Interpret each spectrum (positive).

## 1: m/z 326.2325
81.070 (55, C6H9+), 86.097 (999, C5H12N+), 93.070 (36), 95.086 (50, C7H11+), 107.086 (33), 149.132 (160, C11H17+), 167.143 (66, C11H19O+), 194.154 (42, C12H20NO+), 280.227 (47, C17H30NO2+ (loss of CH2O2)), 298.238 (241, C17H32NO3+ (loss of CO))
Assignment: Composition C18H32NO4+; not identified further. Likely class: Carboxylic acids and derivatives. Observed at 273 s.

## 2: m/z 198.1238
85.029 (20), 95.060 (999, C5H7N2+), 140.068 (13), 154.134 (691, C8H16N3+ (loss of CO2)), 181.001 (19), 198.124 (205, C9H16N3O2+ precursor)
Assignment: Composition C9H16N3O2+; not identified further. Observed at 20 s.
Candidates for C9H15N3O2 [M+H]+, with the chance of each: Hercynine, C[N+](C)(C)C(Cc1cnc[nH]1)C(=O)[O-] (0.33); other (0.67)

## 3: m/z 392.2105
81.070 (110, C6H9+), 95.086 (396, C7H11+), 109.101 (63, C8H13+), 149.024 (139), 151.147 (61, C11H19+), 160.060 (106, C6H10NO4+), 166.053 (447, C5H12NO3S+), 282.205 (268, C16H28NO3+), 328.212 (999, C17H30NO5+ (loss of CH4OS)), 392.210 (104, C18H34NO6S+ precursor)
Assignment: C18H34NO6S+; most likely C18H33NO6S as [M+H]+. No structure assigned. Likely class: Carboxylic acids and derivatives. Observed at 225 s.

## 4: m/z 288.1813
76.040 (999, C2H6NO2+), 81.070 (273, C6H9+), 93.070 (205, C7H9+), 95.086 (224, C7H11+), 107.086 (197, C8H11+), 149.133 (645, C11H17+), 167.143 (178, C11H19O+), 177.128 (222, C12H17O+), 270.171 (232, C14H24NO4+ (loss of H2O)), 288.181 (330, C14H26NO5+ precursor)
Assignment: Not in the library, but it fragments like 3-hydroxyundecanoyl glycine (CCCCCCCCC(O)CC(=O)NCC(=O)O) offset by +27.9949 = +CO. (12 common, 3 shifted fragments) That gives C14H25NO5 ([M+H]+). The scaffold is a hypothesis. Observed at 223 s.

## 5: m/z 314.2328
81.070 (324, C6H9+), 86.097 (999, C5H12N+), 123.117 (357, C9H15+), 132.102 (517, C6H14NO2+), 141.127 (205), 147.117 (30, C11H15+), 250.216 (31, C16H28NO+ (loss of CH2O2 + H2O)), 268.227 (556, C16H30NO2+ (loss of CH2O2)), 296.223 (70, C17H30NO3+ (loss of H2O)), 314.233 (210, C17H32NO4+ precursor)
Assignment: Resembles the [M+H]+ spectrum of 3-hydroxydecanoyl leucine (CCCCCCCC(O)CC(=O)NC(CC(C)C)C(=O)O, m/z 302.2326); the precursor differs by +C. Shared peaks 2, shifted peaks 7. So [M+H]+ of C17H31NO4. The link is tentative. Observed at 263 s.

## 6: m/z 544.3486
100.112 (59, C6H14N+), 137.060 (60, C8H9O2+), 144.102 (42, C7H14NO2+), 162.113 (55, C7H16NO3+), 189.221 (25), 236.149 (602, C10H22NO5+), 494.313 (35, C27H44NO7+ (loss of CH6O2)), 512.321 (406, C27H46NO8+ (loss of CH4O)), 526.335 (63, C28H48NO8+ (loss of H2O)), 544.348 (999, C28H50NO9+ precursor)
Assignment: Ion C28H50NO9+; neutral C28H49NO9, RDBE 5; structure open. Observed at 230 s.

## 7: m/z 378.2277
81.070 (43, C6H9+), 93.070 (31), 95.086 (52, C7H11+), 120.081 (999, C8H10N+), 146.060 (53, C9H8NO+), 149.133 (65, C11H17+), 166.086 (305, C9H12NO2+), 314.211 (26), 332.222 (207, C20H30NO3+ (loss of CH2O2)), 378.227 (66, C21H32NO5+ precursor)
Assignment: C21H32NO5+; most likely C21H31NO5 as [M+H]+. No structure assigned. Likely class: Carboxylic acids and derivatives. Observed at 270 s.

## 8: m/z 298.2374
81.070 (56, C6H9+), 83.086 (32), 86.097 (999, C5H12N+), 93.070 (42, C7H9+), 95.085 (60, C7H11+), 107.085 (39), 109.101 (33), 149.133 (133, C11H17+), 167.143 (53, C11H19O+), 298.237 (125, C17H32NO3+ precursor)
Assignment: Composition C17H32NO3+; not identified further. Observed at 273 s.

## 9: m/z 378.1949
81.070 (230, C6H9+), 95.086 (242, C7H11+), 102.055 (73, C4H8NO2+), 137.132 (116, C10H17+), 160.060 (144, C6H10NO4+), 166.053 (417, C5H12NO3S+), 268.191 (294, C15H26NO3+), 296.186 (72, C16H26NO4+ (loss of CH6O2S)), 314.196 (999, C16H28NO5+ (loss of CH4OS)), 378.194 (119, C17H32NO6S+ precursor)
Assignment: C17H32NO6S+; most likely C17H31NO6S as [M+H]+. No structure assigned. Likely class: Carboxylic acids and derivatives. Observed at 209 s.

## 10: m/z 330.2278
81.070 (75, C6H9+), 90.977 (53), 95.085 (125, C7H11+), 118.086 (153, C5H12NO2+), 149.133 (171, C11H17+), 167.143 (53, C11H19O+), 177.127 (62, C12H17O+), 194.153 (82, C12H20NO+), 266.211 (93, C16H28NO2+ (loss of CH2O2 + H2O)), 284.222 (999, C16H30NO3+ (loss of CH2O2))
Assignment: C17H32NO5+; most likely C17H31NO5 as [M+H]+. No structure assigned. Observed at 253 s.

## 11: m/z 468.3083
86.096 (187, C5H12N+), 104.107 (734, C5H14NO+), 108.927 (19), 116.077 (21), 125.000 (63, C2H6O4P+), 184.073 (999, C5H15NO4P+), 225.976 (20), 285.244 (24), 450.300 (100, C22H45NO6P+ (loss of H2O)), 468.307 (182, C22H47NO7P+ precursor)
Assignment: Level 3: LPC 14:0 | C22H46NO7P | [M+H]+. Observed at 268 s.

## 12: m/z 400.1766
98.021 (42, C2H5NNaO2+), 142.030 (67, C4H9NNaOS+), 149.021 (51, C6H6NaO3+), 188.035 (66, C5H11NNaO3S+), 224.054 (41, C8H11NNaO5+), 253.141 (302, C12H22NaO4+), 292.152 (93, C14H23NNaO4+), 336.178 (888, C16H27NNaO5+ (loss of CH4OS)), 382.166 (52, C17H29NNaO5S+ (loss of H2O)), 400.177 (999, C17H31NNaO6S+ precursor)
Assignment: C17H31NNaO6S+; most likely C17H31NO6S as [M+Na]+. No structure assigned. Observed at 210 s.

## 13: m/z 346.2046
81.070 (411, C6H9+), 95.086 (501, C7H11+), 104.053 (814, C4H10NS+), 133.031 (353, C5H9O2S+), 137.132 (352, C10H17+), 150.058 (999, C5H12NO2S+), 155.143 (236, C10H19O+), 252.196 (192, C15H26NO2+ (loss of C2H6O2S)), 300.199 (356, C16H30NO2S+ (loss of CH2O2)), 346.205 (173, C17H32NO4S+ precursor)
Assignment: C17H32NO4S+; most likely C17H31NO4S as [M+H]+. No structure assigned. Likely class: Carboxylic acids and derivatives. Observed at 264 s.

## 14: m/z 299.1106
195.063 (213, C8H12NaO4+), 213.073 (347, C8H14NaO5+ (loss of C4H6O2)), 299.110 (999, C12H20NaO7+ precursor)
Assignment: Composition C12H20NaO7+; not identified further. Observed at 168 s.

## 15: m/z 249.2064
81.911 (69), 97.101 (146, C7H13+), 115.112 (999, C7H15O+), 117.091 (568, C6H13O2+), 150.111 (58), 150.124 (55), 173.153 (585, C10H21O2+ (loss of C3H8O2)), 225.937 (54)
Assignment: C13H29O4+; most likely C13H28O4 as [M+H]+. No structure assigned. Observed at 229 s.
Candidates for C13H28O4 [M+H]+, with the chance of each: Tri(propylene glycol) butyl ether, CCCCOCC(C)OCC(C)OCC(C)O (0.30); 2-[2-(2-butoxypropoxy)propoxy]propan-1-ol, CCCCOC(C)COC(C)COC(C)CO (0.08); 1-[1-(2-butoxypropoxy)propan-2-yloxy]propan-2-ol, CCCCOC(C)COCC(C)OCC(C)O (0.04); other (0.58)

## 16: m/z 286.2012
81.070 (578, C6H9+), 90.055 (999, C3H8NO2+), 95.086 (735, C7H11+), 137.133 (546, C10H17+), 155.143 (433, C10H19O+), 161.133 (92, C12H17+), 179.143 (65, C12H19O+), 240.196 (329, C14H26NO2+ (loss of CH2O2)), 268.191 (209, C15H26NO3+ (loss of H2O)), 286.202 (369, C15H28NO4+ precursor)
Assignment: Composition C15H28NO4+; not identified further. Likely class: Carboxylic acids and derivatives. Observed at 242 s.

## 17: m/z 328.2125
81.070 (59, C6H9+), 95.086 (54, C7H11+), 114.055 (120, C5H8NO2+), 116.071 (999, C5H10NO2+), 149.132 (63, C11H17+), 177.127 (61, C12H17O+), 282.207 (264, C16H28NO3+ (loss of CH2O2)), 292.190 (59), 310.202 (113, C17H28NO4+ (loss of H2O)), 328.212 (384, C17H30NO5+ precursor)
Assignment: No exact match. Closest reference: 3-hydroxyundecanoyl proline, CCCCCCCCC(O)CC(=O)N1CCCC1C(=O)O ([M+H]+ 300.2169), shifted by +27.9949 (+CO). 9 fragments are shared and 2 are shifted. That gives C17H29NO5 ([M+H]+). The scaffold is a hypothesis. Observed at 241 s.

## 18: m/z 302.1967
81.070 (195, C6H9+), 88.039 (175, C3H6NO2+), 90.055 (999, C3H8NO2+), 95.086 (206, C7H11+), 107.086 (122, C8H11+), 149.133 (351, C11H17+), 167.143 (148, C11H19O+), 256.190 (711, C14H26NO3+ (loss of CH2O2)), 284.186 (278, C15H26NO4+ (loss of H2O)), 302.196 (234, C15H28NO5+ precursor)
Assignment: C15H28NO5+; most likely C15H27NO5 as [M+H]+. No structure assigned. Observed at 236 s.

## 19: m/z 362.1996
81.070 (115, C6H9+), 95.086 (110, C7H11+), 104.053 (999, C4H10NS+), 133.032 (293, C5H9O2S+), 149.133 (177, C11H17+), 150.058 (567, C5H12NO2S+), 194.154 (97, C12H20NO+), 268.191 (163, C15H26NO3+ (loss of C2H6O2S)), 314.196 (192, C16H28NO5+ (loss of CH4S)), 316.194 (382, C16H30NO3S+ (loss of CH2O2))
Assignment: C17H32NO5S+; most likely C17H31NO5S as [M+H]+. No structure assigned. Likely class: Carboxylic acids and derivatives. Observed at 257 s.

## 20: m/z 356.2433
81.070 (118, C6H9+), 86.097 (999, C5H12N+), 95.085 (101, C7H11+), 107.085 (54, C8H11+), 132.102 (249, C6H14NO2+), 161.133 (146, C12H17+), 189.127 (63, C13H17O+), 206.153 (68, C13H20NO+), 274.217 (80, C18H28NO+ (loss of CH6O4)), 310.238 (409, C18H32NO3+ (loss of CH2O2))
Assignment: C19H34NO5+; most likely C19H33NO5 as [M+H]+. No structure assigned. Likely class: Carboxylic acids and derivatives. Observed at 272 s.

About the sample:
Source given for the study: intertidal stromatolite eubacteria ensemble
Acquired on: Q Exactive
Preparation in this study: Dried or wet substrate cores extracted with 100% methanol; reverse-phase C18 LC-MS/MS on Q Exactive, positive ESI.
Sample metadata: method: C18 reverse phase, positive ESI, Q Exactive; extract: methanol (100%); core depth: top; material: stromatolite substrate core; setting: Middle of pool; time: day 1
Project: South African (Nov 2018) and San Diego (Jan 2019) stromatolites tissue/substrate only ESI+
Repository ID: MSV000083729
